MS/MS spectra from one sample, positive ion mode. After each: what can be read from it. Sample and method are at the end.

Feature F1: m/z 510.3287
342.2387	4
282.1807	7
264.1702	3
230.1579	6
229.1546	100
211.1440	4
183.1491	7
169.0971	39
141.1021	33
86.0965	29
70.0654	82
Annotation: Ion C25H44N5O6+, likely [M+H]+ of C25H43N5O6; structure open. Class: Polypeptides. Retention 258 s.
Fragment ions: 70.0654: C4H8N+; 86.0965: C5H12N+; 141.1021: C7H13N2O+; 169.0971: C8H13N2O2+; 183.1491: C10H19N2O+; 211.1440: C11H19N2O2+; 229.1546: C11H21N2O3+; 282.1807: C14H24N3O3+; 342.2387: C17H32N3O4+

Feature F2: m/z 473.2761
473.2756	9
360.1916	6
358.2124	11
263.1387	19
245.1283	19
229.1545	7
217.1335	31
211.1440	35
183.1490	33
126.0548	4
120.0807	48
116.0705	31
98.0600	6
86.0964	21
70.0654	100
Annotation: Ion C25H37N4O5+, likely [M+H]+ of C25H36N4O5; structure open. Class: Polypeptides. Retention 263 s.
Fragment ions: 70.0654: C4H8N+; 86.0964: C5H12N+; 98.0600: C5H8NO+; 116.0705: C5H10NO2+; 120.0807: C8H10N+; 126.0548: C6H8NO2+; 183.1490: C10H19N2O+; 211.1440: C11H19N2O2+; 217.1335: C13H17N2O+; 229.1545: C11H21N2O3+; 245.1283: C14H17N2O2+; 263.1387: C14H19N2O3+; 358.2124: C20H28N3O3+; 360.1916: C19H26N3O4+; 473.2756: precursor
Structure candidates for C25H36N4O5 [M+H]+, most likely first: CC(C)CC(N)C(=O)N1CCCC1C(=O)NC(Cc1ccccc1)C(=O)N1CCCC1C(=O)O (in silico) (0.12); CCC(C)C(N)C(=O)N1CCCC1C(=O)NC(Cc1ccccc1)C(=O)N1CCCC1C(=O)O (in silico) (0.06); other (0.82)

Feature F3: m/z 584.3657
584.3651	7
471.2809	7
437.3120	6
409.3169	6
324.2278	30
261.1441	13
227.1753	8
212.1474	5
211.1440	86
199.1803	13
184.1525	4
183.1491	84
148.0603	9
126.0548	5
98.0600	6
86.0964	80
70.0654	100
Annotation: Ion C28H50N5O8+, likely [M+H]+ of C28H49N5O8; structure open. Retention 264 s.
Fragment ions: 70.0654: C4H8N+; 86.0964: C5H12N+; 98.0600: C5H8NO+; 126.0548: C6H8NO2+; 148.0603: C5H10NO4+; 183.1491: C10H19N2O+; 199.1803: C11H23N2O+; 211.1440: C11H19N2O2+; 227.1753: C12H23N2O2+; 261.1441: C11H21N2O5+; 324.2278: C17H30N3O3+; 471.2809: C22H39N4O7+; 584.3651: precursor

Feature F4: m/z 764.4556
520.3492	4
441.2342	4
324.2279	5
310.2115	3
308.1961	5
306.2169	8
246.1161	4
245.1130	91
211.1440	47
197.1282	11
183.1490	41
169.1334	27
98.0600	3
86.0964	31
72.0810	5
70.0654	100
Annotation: Ion C37H62N7O10+, likely [M+H]+ of C37H61N7O10; structure open. Retention 265 s.
Fragment ions: 70.0654: C4H8N+; 72.0810: C4H10N+; 86.0964: C5H12N+; 169.1334: C9H17N2O+; 183.1490: C10H19N2O+; 197.1282: C10H17N2O2+; 211.1440: C11H19N2O2+; 245.1130: C10H17N2O5+; 306.2169: C17H28N3O2+; 308.1961: C16H26N3O3+; 324.2279: C17H30N3O3+; 441.2342: C20H33N4O7+

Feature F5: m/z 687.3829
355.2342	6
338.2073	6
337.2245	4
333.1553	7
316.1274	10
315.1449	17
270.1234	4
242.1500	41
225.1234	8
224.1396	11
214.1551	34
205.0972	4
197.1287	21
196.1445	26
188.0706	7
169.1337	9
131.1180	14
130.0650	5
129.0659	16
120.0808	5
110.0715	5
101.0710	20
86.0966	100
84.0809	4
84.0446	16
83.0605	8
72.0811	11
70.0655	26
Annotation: Ion formula C33H51N8O8+; adduct and structure open. Retention 269 s.
Fragment ions: 70.0655: C4H8N+; 72.0811: C4H10N+; 83.0605: C4H7N2+; 84.0446: C4H6NO+; 84.0809: C5H10N+; 86.0966: C5H12N+; 101.0710: C4H9N2O+; 110.0715: C5H8N3+; 120.0808: C8H10N+; 129.0659: C5H9N2O2+; 130.0650: C9H8N+; 131.1180: C6H15N2O+; 169.1337: C9H17N2O+; 188.0706: C11H10NO2+; 196.1445: C10H18N3O+; 197.1287: C10H17N2O2+; 214.1551: C10H20N3O2+; 224.1396: C11H18N3O2+; 225.1234: C11H17N2O3+; 242.1500: C11H20N3O3+; 338.2073: C17H28N3O4+

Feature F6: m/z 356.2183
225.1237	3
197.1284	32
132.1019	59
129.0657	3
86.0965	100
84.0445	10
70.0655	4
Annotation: Ion formula C17H30N3O5+; adduct and structure open. Retention 272 s.
Fragment ions: 70.0655: C4H8N+; 84.0445: C4H6NO+; 86.0965: C5H12N+; 132.1019: C6H14NO2+; 197.1284: C10H17N2O2+

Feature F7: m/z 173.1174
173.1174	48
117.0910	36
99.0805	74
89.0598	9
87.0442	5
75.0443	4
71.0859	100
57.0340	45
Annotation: Ion formula C9H17O3+; adduct and structure open. Retention 274 s.
Fragment ions: 57.0340: C3H5O+; 71.0859: C5H11+; 75.0443: C3H7O2+ (C6H10O lost); 87.0442: C4H7O2+ (C5H10O lost); 89.0598: C4H9O2+ (C5H8O lost); 99.0805: C6H11O+ (C3H6O2 lost); 117.0910: C6H13O2+ (C3H4O lost); 173.1174: precursor

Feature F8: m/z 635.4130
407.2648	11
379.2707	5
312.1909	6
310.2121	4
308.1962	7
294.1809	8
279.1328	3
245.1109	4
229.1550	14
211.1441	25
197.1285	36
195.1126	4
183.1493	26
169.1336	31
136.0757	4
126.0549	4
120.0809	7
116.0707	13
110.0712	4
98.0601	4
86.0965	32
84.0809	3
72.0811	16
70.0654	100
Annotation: Ion C32H55N6O7+, likely [M+H]+ of C32H54N6O7; structure open. Retention 276 s.
Fragment ions: 70.0654: C4H8N+; 72.0811: C4H10N+; 86.0965: C5H12N+; 98.0601: C5H8NO+; 116.0707: C5H10NO2+; 120.0809: C8H10N+; 126.0549: C6H8NO2+; 136.0757: C8H10NO+; 169.1336: C9H17N2O+; 183.1493: C10H19N2O+; 197.1285: C10H17N2O2+; 211.1441: C11H19N2O2+; 229.1550: C11H21N2O3+; 294.1809: C15H24N3O3+; 308.1962: C16H26N3O3+; 312.1909: C15H26N3O4+; 379.2707: C20H35N4O3+; 407.2648: C21H35N4O4+

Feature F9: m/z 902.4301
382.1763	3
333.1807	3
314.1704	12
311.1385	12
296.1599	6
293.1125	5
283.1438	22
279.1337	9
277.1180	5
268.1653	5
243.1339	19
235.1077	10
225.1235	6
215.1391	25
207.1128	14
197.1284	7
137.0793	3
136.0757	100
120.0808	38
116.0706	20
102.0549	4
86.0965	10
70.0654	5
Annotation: Ion formula C46H60N7O12+; adduct and structure open. Retention 276 s.
Fragment ions: 70.0654: C4H8N+; 86.0965: C5H12N+; 102.0549: C4H8NO2+; 116.0706: C5H10NO2+; 120.0808: C8H10N+; 136.0757: C8H10NO+; 197.1284: C10H17N2O2+; 207.1128: C11H15N2O2+; 215.1391: C10H19N2O3+; 225.1235: C11H17N2O3+; 235.1077: C12H15N2O3+; 243.1339: C11H19N2O4+; 268.1653: C13H22N3O3+; 277.1180: C14H17N2O4+; 279.1337: C14H19N2O4+; 283.1438: C17H19N2O2+; 293.1125: C14H17N2O5+; 296.1599: C14H22N3O4+; 311.1385: C18H19N2O3+; 314.1704: C14H24N3O5+

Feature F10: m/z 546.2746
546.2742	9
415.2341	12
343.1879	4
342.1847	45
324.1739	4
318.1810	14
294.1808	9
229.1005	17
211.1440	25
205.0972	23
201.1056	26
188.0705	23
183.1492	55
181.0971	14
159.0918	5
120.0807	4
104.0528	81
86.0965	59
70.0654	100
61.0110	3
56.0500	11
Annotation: Ion C27H40N5O5S+, likely [M+H]+ of C27H39N5O5S; structure open. Retention 277 s.
Fragment ions: 56.0500: C3H6N+; 70.0654: C4H8N+; 86.0965: C5H12N+; 104.0528: C4H10NS+; 120.0807: C8H10N+; 159.0918: C10H11N2+; 181.0971: C9H13N2O2+; 183.1492: C10H19N2O+; 188.0705: C11H10NO2+; 201.1056: C9H17N2OS+; 205.0972: C11H13N2O2+; 211.1440: C11H19N2O2+; 294.1808: C15H24N3O3+; 318.1810: C17H24N3O3+; 415.2341: C22H31N4O4+; 546.2742: precursor
Structure candidates for C27H39N5O5S [M+H]+, most likely first: CSCCC(N)C(=O)N1CCCC1C(=O)NC(CC(C)C)C(=O)NC(Cc1c[nH]c2ccccc12)C(=O)O (in silico) (0.08); CCC(C)C(NC(=O)C1CCCN1C(=O)C(N)CCSC)C(=O)NC(Cc1c[nH]c2ccccc12)C(=O)O (in silico) (0.06); other (0.86)

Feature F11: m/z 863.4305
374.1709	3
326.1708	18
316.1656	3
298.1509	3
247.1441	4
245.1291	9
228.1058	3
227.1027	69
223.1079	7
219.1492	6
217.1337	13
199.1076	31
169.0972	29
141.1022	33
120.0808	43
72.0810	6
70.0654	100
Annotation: Ion formula C43H59N8O11+; adduct and structure open. Retention 278 s.
Fragment ions: 70.0654: C4H8N+; 72.0810: C4H10N+; 120.0808: C8H10N+; 141.1022: C7H13N2O+; 169.0972: C8H13N2O2+; 199.1076: C9H15N2O3+; 217.1337: C13H17N2O+; 219.1492: C13H19N2O+; 223.1079: C11H15N2O3+; 227.1027: C10H15N2O4+; 245.1291: C14H17N2O2+; 247.1441: C14H19N2O2+; 326.1708: C15H24N3O5+

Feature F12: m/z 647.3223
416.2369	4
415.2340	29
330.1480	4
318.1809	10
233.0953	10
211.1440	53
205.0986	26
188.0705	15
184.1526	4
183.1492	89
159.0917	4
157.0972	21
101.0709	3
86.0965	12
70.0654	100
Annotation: Ion C31H47N6O7S+, likely [M+H]+ of C31H46N6O7S; structure open. Retention 278 s.
Fragment ions: 70.0654: C4H8N+; 86.0965: C5H12N+; 157.0972: C7H13N2O2+; 159.0917: C10H11N2+; 183.1492: C10H19N2O+; 188.0705: C11H10NO2+; 211.1440: C11H19N2O2+; 318.1809: C17H24N3O3+

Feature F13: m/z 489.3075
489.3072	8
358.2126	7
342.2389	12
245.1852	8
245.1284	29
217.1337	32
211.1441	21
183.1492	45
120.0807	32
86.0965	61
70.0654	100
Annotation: Ion C26H41N4O5+, likely [M+H]+ of C26H40N4O5; structure open. Retention 279 s.
Fragment ions: 70.0654: C4H8N+; 86.0965: C5H12N+; 120.0807: C8H10N+; 183.1492: C10H19N2O+; 211.1441: C11H19N2O2+; 217.1337: C13H17N2O+; 245.1284: C14H17N2O2+; 245.1852: C12H25N2O3+; 342.2389: C17H32N3O4+; 358.2126: C20H28N3O3+; 489.3072: precursor
Structure candidates for C26H40N4O5 [M+H]+, most likely first: CCC(C)C(NC(=O)C(NC(=O)C1CCCN1C(=O)C(N)Cc1ccccc1)C(C)CC)C(=O)O (in silico) (0.08); CCC(C)C(NC(=O)C1CCCN1C(=O)C(N)Cc1ccccc1)C(=O)NC(CC(C)C)C(=O)O (in silico) (0.04); CCC(C)C(NC(=O)C(CC(C)C)NC(=O)C1CCCN1C(=O)C(N)Cc1ccccc1)C(=O)O (in silico) (0.03); other (0.85)

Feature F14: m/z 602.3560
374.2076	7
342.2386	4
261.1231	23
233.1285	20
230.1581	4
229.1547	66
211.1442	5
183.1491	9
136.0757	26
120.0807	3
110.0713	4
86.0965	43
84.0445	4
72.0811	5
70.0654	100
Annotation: Ion C31H48N5O7+, likely [M+H]+ of C31H47N5O7; structure open. Class: Polypeptides. Retention 280 s.
Fragment ions: 70.0654: C4H8N+; 72.0811: C4H10N+; 86.0965: C5H12N+; 136.0757: C8H10NO+; 183.1491: C10H19N2O+; 211.1442: C11H19N2O2+; 229.1547: C11H21N2O3+; 233.1285: C13H17N2O2+; 261.1231: C14H17N2O3+; 374.2076: C20H28N3O4+

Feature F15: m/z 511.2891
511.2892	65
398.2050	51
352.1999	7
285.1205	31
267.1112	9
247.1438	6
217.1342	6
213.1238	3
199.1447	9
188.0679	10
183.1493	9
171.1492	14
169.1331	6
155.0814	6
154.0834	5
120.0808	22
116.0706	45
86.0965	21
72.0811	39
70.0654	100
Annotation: Ion C26H40N4NaO5+, likely [M+Na]+ of C26H40N4O5; structure open. This ion alone may not settle the call. Retention 281 s.
Fragment ions: 70.0654: C4H8N+; 72.0811: C4H10N+; 86.0965: C5H12N+; 116.0706: C5H10NO2+; 120.0808: C8H10N+; 154.0834: C6H13NNaO2+; 155.0814: C7H11N2O2+; 169.1331: C9H17N2O+; 171.1492: C9H19N2O+; 183.1493: C10H19N2O+; 188.0679: C9H11NNaO2+; 199.1447: C10H19N2O2+; 217.1342: C13H17N2O+; 247.1438: C14H19N2O2+; 267.1112: C14H16N2NaO2+; 352.1999: C19H27N3NaO2+; 398.2050: C20H29N3NaO4+; 511.2892: precursor

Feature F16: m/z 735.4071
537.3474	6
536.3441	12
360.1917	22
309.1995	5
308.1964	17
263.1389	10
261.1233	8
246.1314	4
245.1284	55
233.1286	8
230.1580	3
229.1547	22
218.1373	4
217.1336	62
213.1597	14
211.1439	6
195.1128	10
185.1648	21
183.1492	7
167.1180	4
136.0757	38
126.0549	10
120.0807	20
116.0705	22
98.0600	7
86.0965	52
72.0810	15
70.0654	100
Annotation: Ion C39H55N6O8+, likely [M+H]+ of C39H54N6O8; structure open. Retention 281 s.
Fragment ions: 70.0654: C4H8N+; 72.0810: C4H10N+; 86.0965: C5H12N+; 98.0600: C5H8NO+; 116.0705: C5H10NO2+; 120.0807: C8H10N+; 126.0549: C6H8NO2+; 136.0757: C8H10NO+; 167.1180: C9H15N2O+; 183.1492: C10H19N2O+; 185.1648: C10H21N2O+; 195.1128: C10H15N2O2+; 211.1439: C11H19N2O2+; 213.1597: C11H21N2O2+; 217.1336: C13H17N2O+; 229.1547: C11H21N2O3+; 233.1286: C13H17N2O2+; 245.1284: C14H17N2O2+; 261.1233: C14H17N2O3+; 263.1389: C14H19N2O3+; 308.1964: C16H26N3O3+; 360.1917: C19H26N3O4+; 536.3441: C27H46N5O6+; 537.3474: C36H45N2O2+
Structure candidates for C39H54N6O8 [M+H]+, most likely first: CC(C)CC(N)C(=O)NC(C(=O)NC(Cc1ccc(O)cc1)C(=O)N1CCCC1C(=O)NC(Cc1ccccc1)C(=O)N1CCCC1C(=O)O)C(C)C (0.51); other (0.49)

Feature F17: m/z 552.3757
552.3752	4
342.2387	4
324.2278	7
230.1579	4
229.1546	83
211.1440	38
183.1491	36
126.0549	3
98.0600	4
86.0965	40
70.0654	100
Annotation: Ion C28H50N5O6+, likely [M+H]+ of C28H49N5O6; structure open. Retention 282 s.
Fragment ions: 70.0654: C4H8N+; 86.0965: C5H12N+; 183.1491: C10H19N2O+; 211.1440: C11H19N2O2+; 229.1546: C11H21N2O3+; 324.2278: C17H30N3O3+; 552.3752: precursor
Structure candidates for C28H49N5O6 [M+H]+, most likely first: CC(C)CC(N)C(=O)N1CCCC1C(=O)NC(CC(C)C)C(=O)N1CCCC1C(=O)NC(CC(C)C)C(=O)O (0.22); CCC(C)C(N)C(=O)N1CCCC1C(=O)NC(C(=O)N1CCCC1C(=O)NC(C(=O)O)C(C)CC)C(C)CC (in silico) (0.14); other (0.64)

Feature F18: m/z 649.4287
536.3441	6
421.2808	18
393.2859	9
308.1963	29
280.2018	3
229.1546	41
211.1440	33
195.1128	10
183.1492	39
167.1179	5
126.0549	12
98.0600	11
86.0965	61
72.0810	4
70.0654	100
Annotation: Ion C33H57N6O7+, likely [M+H]+ of C33H56N6O7; structure open. Retention 283 s.
Fragment ions: 70.0654: C4H8N+; 86.0965: C5H12N+; 98.0600: C5H8NO+; 126.0549: C6H8NO2+; 167.1179: C9H15N2O+; 183.1492: C10H19N2O+; 195.1128: C10H15N2O2+; 211.1440: C11H19N2O2+; 229.1546: C11H21N2O3+; 308.1963: C16H26N3O3+; 421.2808: C22H37N4O4+; 536.3441: C27H46N5O6+

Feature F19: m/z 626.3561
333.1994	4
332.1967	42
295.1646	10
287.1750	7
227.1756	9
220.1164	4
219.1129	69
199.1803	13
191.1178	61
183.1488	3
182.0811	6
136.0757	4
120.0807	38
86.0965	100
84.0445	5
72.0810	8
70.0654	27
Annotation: Ion formula C33H48N5O7+; adduct and structure open. Retention 285 s.
Fragment ions: 70.0654: C4H8N+; 72.0810: C4H10N+; 84.0445: C4H6NO+; 86.0965: C5H12N+; 120.0807: C8H10N+; 136.0757: C8H10NO+; 182.0811: C9H12NO3+; 191.1178: C11H15N2O+; 199.1803: C11H23N2O+; 219.1129: C12H15N2O2+; 227.1756: C12H23N2O2+; 287.1750: C17H23N2O2+; 295.1646: C15H23N2O4+; 332.1967: C18H26N3O3+

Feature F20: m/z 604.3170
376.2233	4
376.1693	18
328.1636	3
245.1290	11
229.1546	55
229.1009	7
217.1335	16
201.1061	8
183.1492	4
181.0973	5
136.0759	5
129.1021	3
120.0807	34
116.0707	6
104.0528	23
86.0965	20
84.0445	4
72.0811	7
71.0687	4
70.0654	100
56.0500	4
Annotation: Ion C30H46N5O6S+, likely [M+H]+ of C30H45N5O6S; structure open. Retention 286 s.
Fragment ions: 70.0654: C4H8N+; 72.0811: C4H10N+; 84.0445: C4H6NO+; 86.0965: C5H12N+; 104.0528: C4H10NS+; 116.0707: C5H10NO2+; 120.0807: C8H10N+; 136.0759: C8H10NO+; 181.0973: C9H13N2O2+; 183.1492: C10H19N2O+; 201.1061: C9H17N2OS+; 217.1335: C13H17N2O+; 229.1546: C11H21N2O3+; 245.1290: C14H17N2O2+; 376.1693: C19H26N3O3S+; 376.2233: C20H30N3O4+

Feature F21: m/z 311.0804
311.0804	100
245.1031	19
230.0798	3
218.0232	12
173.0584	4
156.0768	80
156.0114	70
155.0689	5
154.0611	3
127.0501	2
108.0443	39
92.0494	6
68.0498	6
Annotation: Neutral formula C12H14N4O4S ([M+H]+); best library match Sulfadimethoxine, SMILES COc1cc(NS(=O)(=O)c2ccc(N)cc2)nc(OC)n1. Ambiguous: Sulfadoxine (COc1ncnc(NS(=O)(=O)c2ccc(N)cc2)c1OC) fits too. Retention 293 s.
Fragment ions: 92.0494: C6H6N+; 108.0443: C6H6NO+; 127.0501: C5H7N2O2+; 154.0611: C6H8N3O2+; 156.0114: C6H6NO2S+; 156.0768: C6H10N3O2+; 218.0232: C6H8N3O4S+ (C6H7N lost); 245.1031: C12H13N4O2+ (H2O2S lost); 311.0804: precursor

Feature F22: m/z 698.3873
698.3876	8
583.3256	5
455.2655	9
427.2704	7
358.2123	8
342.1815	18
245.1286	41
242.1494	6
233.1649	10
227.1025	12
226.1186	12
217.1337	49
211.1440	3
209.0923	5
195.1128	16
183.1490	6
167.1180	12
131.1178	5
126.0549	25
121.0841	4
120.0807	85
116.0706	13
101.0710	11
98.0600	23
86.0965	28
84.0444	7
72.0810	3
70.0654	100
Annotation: Ion C35H52N7O8+, likely [M+H]+ of C35H51N7O8; structure open. Class: Polypeptides. Retention 295 s.
Fragment ions: 70.0654: C4H8N+; 84.0444: C4H6NO+; 86.0965: C5H12N+; 98.0600: C5H8NO+; 101.0710: C4H9N2O+; 116.0706: C5H10NO2+; 120.0807: C8H10N+; 126.0549: C6H8NO2+; 131.1178: C6H15N2O+; 167.1180: C9H15N2O+; 183.1490: C10H19N2O+; 195.1128: C10H15N2O2+; 209.0923: C10H13N2O3+; 217.1337: C13H17N2O+; 226.1186: C10H16N3O3+; 227.1025: C10H15N2O4+; 233.1649: C14H21N2O+; 242.1494: C11H20N3O3+; 245.1286: C14H17N2O2+; 342.1815: C19H24N3O3+; 358.2123: C20H28N3O3+; 698.3876: precursor
Structure candidates for C35H51N7O8 [M+H]+, most likely first: CC(C)CC(NC(=O)C(Cc1ccccc1)NC(=O)C1CCCN1C(=O)C1CCCN1)C(=O)NC(CCC(N)=O)C(=O)N1CCCC1C(=O)O (in silico) (0.11); CCC(C)C(NC(=O)C(Cc1ccccc1)NC(=O)C1CCCN1C(=O)C1CCCN1)C(=O)NC(CCC(N)=O)C(=O)N1CCCC1C(=O)O (in silico) (0.04); other (0.85)

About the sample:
Source given for the study: food fermentation metagenome
Instrument: Q Exactive
Preparation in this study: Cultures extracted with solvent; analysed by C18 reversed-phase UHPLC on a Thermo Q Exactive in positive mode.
Method: C18 RP-UHPLC positive, Q Exactive
Project: cheese cultures - Jan 2018
Keywords: cheese, bacteria, fungi, untargeted
Accession: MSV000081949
